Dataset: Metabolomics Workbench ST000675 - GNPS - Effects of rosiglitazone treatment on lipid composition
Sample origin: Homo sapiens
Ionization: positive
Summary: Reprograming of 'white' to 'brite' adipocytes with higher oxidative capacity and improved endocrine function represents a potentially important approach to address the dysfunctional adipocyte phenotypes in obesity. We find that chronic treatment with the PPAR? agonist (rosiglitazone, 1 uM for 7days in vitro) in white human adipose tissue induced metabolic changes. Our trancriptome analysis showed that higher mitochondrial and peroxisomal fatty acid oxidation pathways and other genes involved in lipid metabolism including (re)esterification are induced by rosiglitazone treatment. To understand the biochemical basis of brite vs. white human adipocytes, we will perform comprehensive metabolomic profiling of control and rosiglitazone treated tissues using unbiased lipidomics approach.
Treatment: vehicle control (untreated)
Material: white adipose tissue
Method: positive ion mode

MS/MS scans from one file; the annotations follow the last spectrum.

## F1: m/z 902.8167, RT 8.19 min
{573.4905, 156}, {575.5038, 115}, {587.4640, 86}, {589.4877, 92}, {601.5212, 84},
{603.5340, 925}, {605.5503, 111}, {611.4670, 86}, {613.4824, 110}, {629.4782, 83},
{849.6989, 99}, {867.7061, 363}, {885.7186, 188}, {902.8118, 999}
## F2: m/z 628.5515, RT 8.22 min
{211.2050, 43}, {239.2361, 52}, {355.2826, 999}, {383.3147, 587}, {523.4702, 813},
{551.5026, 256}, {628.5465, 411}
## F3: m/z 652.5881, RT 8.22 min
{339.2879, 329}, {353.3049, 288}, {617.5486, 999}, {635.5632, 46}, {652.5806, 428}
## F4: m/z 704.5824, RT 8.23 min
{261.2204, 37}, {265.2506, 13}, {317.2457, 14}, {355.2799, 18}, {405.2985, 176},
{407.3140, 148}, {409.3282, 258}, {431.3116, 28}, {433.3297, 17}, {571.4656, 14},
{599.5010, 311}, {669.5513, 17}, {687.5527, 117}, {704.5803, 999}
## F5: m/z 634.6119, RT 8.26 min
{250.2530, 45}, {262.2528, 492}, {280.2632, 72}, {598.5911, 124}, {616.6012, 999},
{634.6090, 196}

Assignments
F1 (902.8167): Lipid: TG 54:3 (C57H104O6, [M+NH4]+). Sum composition; the individual chains are not resolved.
F2 (628.5515): triacylglycerol; TG 34:0; C37H70O6; [M+NH4]+.
F3 (652.5881): [M+NH4]+ of DG 18:1_19:1, C40H74O5 (rule-based lipid annotation). Double-bond positions are not determined.
F4 (704.5824): Level 3: TG 40:4 | C43H74O6 | [M+NH4]+. Sum composition; the individual chains are not resolved.
F5 (634.6119): Likely formula C41H79NO3 ([M+H]+, ion C41H80NO3+). Estimated probability 0.99.
